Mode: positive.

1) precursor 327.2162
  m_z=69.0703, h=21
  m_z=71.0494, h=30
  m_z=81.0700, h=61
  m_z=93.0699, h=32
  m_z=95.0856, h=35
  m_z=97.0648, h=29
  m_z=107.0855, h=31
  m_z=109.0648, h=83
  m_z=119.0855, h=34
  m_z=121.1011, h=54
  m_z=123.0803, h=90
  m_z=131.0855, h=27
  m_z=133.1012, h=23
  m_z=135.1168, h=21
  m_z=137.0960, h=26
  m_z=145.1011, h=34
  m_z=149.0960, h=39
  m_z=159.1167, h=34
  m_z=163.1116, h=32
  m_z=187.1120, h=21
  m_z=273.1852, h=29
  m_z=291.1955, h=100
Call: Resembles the [M+H-H2O]+ spectrum of FA 18:2;O3 (m/z 311.2217); the precursor differs by +O. 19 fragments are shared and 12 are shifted. That gives C18H31O5+. Treat the relationship as a lead only. tR 261 s.
Peak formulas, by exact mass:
- 69.0703: C5H9+
- 71.0494: C4H7O+
- 81.0700: C6H9+
- 93.0699: C7H9+
- 95.0856: C7H11+
- 97.0648: C6H9O+
- 107.0855: C8H11+
- 109.0648: C7H9O+
- 119.0855: C9H11+
- 123.0803: C8H11O+
- 131.0855: C10H11+
- 137.0960: C9H13O+
- 149.0960: C10H13O+
- 163.1116: C11H15O+
- 273.1852: C18H25O2+ loss of 3 H2O
- 291.1955: C18H27O3+ loss of 2 H2O

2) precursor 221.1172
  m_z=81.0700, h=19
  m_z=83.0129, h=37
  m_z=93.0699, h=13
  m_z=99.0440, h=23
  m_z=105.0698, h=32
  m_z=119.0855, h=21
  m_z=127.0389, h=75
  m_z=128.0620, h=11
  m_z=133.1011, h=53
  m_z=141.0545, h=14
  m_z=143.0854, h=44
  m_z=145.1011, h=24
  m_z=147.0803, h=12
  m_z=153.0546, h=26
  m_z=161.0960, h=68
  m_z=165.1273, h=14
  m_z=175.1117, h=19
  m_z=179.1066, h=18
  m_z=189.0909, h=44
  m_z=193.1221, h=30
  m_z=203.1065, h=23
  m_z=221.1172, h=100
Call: The ion is C13H17O3+. Confidence 1.00. tR 262 s.
Peak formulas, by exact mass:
- 81.0700: C6H9+
- 83.0129: C4H3O2+
- 93.0699: C7H9+
- 99.0440: C5H7O2+
- 105.0698: C8H9+
- 119.0855: C9H11+
- 127.0389: C6H7O3+ loss of C7H10
- 128.0620: C10H8+•
- 141.0545: C7H9O3+ loss of C6H8
- 143.0854: C11H11+ loss of C2H6O3
- 147.0803: C10H11O+ loss of C3H6O2
- 153.0546: C8H9O3+ loss of C5H8
- 161.0960: C11H13O+ loss of C2H4O2
- 165.1273: C11H17O+ loss of C2O2
- 175.1117: C12H15O+ loss of CH2O2
- 179.1066: C11H15O2+ loss of C2H2O
- 189.0909: C12H13O2+ loss of CH4O
- 193.1221: C12H17O2+ loss of CO
- 203.1065: C13H15O2+ loss of H2O
- 221.1172: C13H17O3+ (precursor)

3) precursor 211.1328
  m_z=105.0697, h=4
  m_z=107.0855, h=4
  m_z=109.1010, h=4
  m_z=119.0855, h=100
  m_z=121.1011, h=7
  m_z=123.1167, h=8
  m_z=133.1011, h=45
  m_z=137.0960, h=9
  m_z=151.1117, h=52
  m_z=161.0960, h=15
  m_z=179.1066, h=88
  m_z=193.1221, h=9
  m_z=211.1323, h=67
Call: The ion is C12H19O3+. Confidence 1.00. tR 263 s.
Peak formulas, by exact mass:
- 105.0697: C8H9+
- 107.0855: C8H11+
- 109.1010: C8H13+
- 119.0855: C9H11+ loss of C3H8O3
- 123.1167: C9H15+ loss of C3H4O3
- 137.0960: C9H13O+ loss of C3H6O2
- 151.1117: C10H15O+ loss of C2H4O2
- 161.0960: C11H13O+ loss of CH6O2
- 179.1066: C11H15O2+ loss of CH4O
- 193.1221: C12H17O2+ loss of H2O
- 211.1323: C12H19O3+ (precursor)

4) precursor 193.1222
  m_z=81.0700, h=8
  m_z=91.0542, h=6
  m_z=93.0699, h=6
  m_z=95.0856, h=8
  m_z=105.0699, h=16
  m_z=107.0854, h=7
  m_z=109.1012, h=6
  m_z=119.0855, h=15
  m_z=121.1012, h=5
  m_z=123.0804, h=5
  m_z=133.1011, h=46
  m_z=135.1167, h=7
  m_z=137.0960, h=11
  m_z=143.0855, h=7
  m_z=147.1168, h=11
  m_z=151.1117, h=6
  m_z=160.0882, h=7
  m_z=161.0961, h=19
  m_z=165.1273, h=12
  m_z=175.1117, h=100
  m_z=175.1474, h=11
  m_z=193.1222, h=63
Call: The ion is C12H17O2+. Confidence 1.00. May be an in-source fragment of scan 2. tR 263 s.
Peak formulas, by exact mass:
- 81.0700: C6H9+
- 91.0542: C7H7+
- 93.0699: C7H9+
- 95.0856: C7H11+ loss of C5H6O2
- 105.0699: C8H9+ loss of C4H8O2
- 107.0854: C8H11+ loss of C4H6O2
- 109.1012: C8H13+ loss of C4H4O2
- 119.0855: C9H11+ loss of C3H6O2
- 123.0804: C8H11O+ loss of C4H6O
- 137.0960: C9H13O+ loss of C3H4O
- 143.0855: C11H11+ loss of CH6O2
- 147.1168: C11H15+ loss of CH2O2
- 151.1117: C10H15O+ loss of C2H2O
- 161.0961: C11H13O+ loss of CH4O
- 165.1273: C11H17O+ loss of CO
- 175.1117: C12H15O+ loss of H2O
- 193.1222: C12H17O2+ (precursor)

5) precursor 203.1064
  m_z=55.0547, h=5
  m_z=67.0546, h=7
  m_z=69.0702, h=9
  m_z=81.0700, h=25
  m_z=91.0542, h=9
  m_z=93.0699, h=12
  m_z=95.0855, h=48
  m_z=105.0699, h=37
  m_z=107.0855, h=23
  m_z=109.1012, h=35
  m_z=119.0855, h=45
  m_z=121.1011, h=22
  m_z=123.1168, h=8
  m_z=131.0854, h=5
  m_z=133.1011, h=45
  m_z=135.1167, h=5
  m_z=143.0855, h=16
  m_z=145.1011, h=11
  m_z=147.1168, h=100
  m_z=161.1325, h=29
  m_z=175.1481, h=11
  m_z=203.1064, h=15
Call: Ion formula probably C13H15O2+. Confidence 0.69. Possibly an in-source product of scan 2. tR 264 s.
Peak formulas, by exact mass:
- 55.0547: C4H7+
- 67.0546: C5H7+
- 69.0702: C5H9+
- 81.0700: C6H9+
- 91.0542: C7H7+
- 93.0699: C7H9+
- 95.0855: C7H11+
- 105.0699: C8H9+ loss of C5H6O2
- 107.0855: C8H11+ loss of C5H4O2
- 119.0855: C9H11+ loss of C4H4O2
- 131.0854: C10H11+ loss of C3H4O2
- 143.0855: C11H11+ loss of C2H4O2
- 147.1168: C11H15+ loss of C2O2
- 203.1064: C13H15O2+ (precursor)

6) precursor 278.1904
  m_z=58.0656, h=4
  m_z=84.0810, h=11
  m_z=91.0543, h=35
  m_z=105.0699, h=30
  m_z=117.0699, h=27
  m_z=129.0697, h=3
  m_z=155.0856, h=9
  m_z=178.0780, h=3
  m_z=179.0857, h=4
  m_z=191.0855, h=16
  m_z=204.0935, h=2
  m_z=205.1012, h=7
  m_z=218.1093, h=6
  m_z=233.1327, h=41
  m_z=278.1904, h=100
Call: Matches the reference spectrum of Amitriptyline. Formula C20H23N, ion [M+H]+, structure CN(C)CCC=C1c2ccccc2CCc2ccccc21. Belongs to Dibenzocycloheptenes. tR 267 s.
Peak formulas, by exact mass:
- 58.0656: C3H8N+ dimethyliminium
- 84.0810: C5H10N+
- 91.0543: C7H7+ benzyl/tropylium
- 105.0699: C8H9+
- 117.0699: C9H9+
- 129.0697: C10H9+
- 155.0856: C12H11+
- 179.0857: C14H11+ loss of C6H13N
- 191.0855: C15H11+ loss of C5H13N
- 205.1012: C16H13+ loss of C4H11N
- 218.1093: C17H14+•
- 233.1327: C18H17+ loss of C2H7N
- 278.1904: C20H24N+ (precursor)

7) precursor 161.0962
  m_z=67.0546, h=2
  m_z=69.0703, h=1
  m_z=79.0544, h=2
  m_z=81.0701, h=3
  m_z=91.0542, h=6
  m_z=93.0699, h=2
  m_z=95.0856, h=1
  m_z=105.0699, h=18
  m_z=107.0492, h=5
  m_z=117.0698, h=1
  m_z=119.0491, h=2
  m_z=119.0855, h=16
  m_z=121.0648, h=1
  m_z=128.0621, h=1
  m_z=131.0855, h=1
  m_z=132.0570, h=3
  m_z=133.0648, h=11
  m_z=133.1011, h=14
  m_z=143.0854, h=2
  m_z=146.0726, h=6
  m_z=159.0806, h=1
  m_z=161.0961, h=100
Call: The ion is C11H13O+. Confidence 0.99. Possibly an in-source product of scan 4. tR 267 s.
Peak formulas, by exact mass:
- 67.0546: C5H7+ loss of C6H6O
- 69.0703: C5H9+ loss of C6H4O
- 79.0544: C6H7+ loss of C5H6O
- 81.0701: C6H9+ loss of C5H4O
- 91.0542: C7H7+ loss of C4H6O
- 93.0699: C7H9+ loss of C4H4O
- 95.0856: C7H11+ loss of C4H2O
- 105.0699: C8H9+ loss of C3H4O
- 107.0492: C7H7O+ loss of C4H6
- 117.0698: C9H9+ loss of C2H4O
- 119.0491: C8H7O+ loss of C3H6
- 119.0855: C9H11+ loss of C2H2O
- 121.0648: C8H9O+ loss of C3H4
- 131.0855: C10H11+ loss of CH2O
- 132.0570: C9H8O+•
- 133.0648: C9H9O+ loss of C2H4
- 143.0854: C11H11+ loss of H2O
- 146.0726: C10H10O+•
- 161.0961: C11H13O+ (precursor)

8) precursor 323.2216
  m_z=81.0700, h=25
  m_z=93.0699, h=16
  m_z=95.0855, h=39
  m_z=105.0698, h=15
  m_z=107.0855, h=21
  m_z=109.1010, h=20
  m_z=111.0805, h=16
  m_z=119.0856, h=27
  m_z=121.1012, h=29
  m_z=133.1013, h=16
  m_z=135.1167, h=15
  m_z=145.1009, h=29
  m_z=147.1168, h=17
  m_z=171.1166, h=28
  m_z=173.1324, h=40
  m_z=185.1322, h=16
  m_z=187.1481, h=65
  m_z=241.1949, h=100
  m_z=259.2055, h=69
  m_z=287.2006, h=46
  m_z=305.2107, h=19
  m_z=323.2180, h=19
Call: The ion is C19H31O4+. Confidence 1.00. tR 269 s.
Peak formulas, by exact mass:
- 81.0700: C6H9+
- 93.0699: C7H9+
- 95.0855: C7H11+
- 105.0698: C8H9+
- 107.0855: C8H11+
- 109.1010: C8H13+
- 111.0805: C7H11O+
- 119.0856: C9H11+
- 147.1168: C11H15+
- 171.1166: C13H15+
- 173.1324: C13H17+
- 187.1481: C14H19+
- 241.1949: C18H25+ loss of CH6O4
- 259.2055: C18H27O+ loss of CH2O2 + H2O
- 287.2006: C19H27O2+ loss of 2 H2O
- 305.2107: C19H29O3+ loss of H2O
- 323.2180: C19H31O4+ (precursor)

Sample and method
Source given for the study: environmental samples
MS platform: Q Exactive
This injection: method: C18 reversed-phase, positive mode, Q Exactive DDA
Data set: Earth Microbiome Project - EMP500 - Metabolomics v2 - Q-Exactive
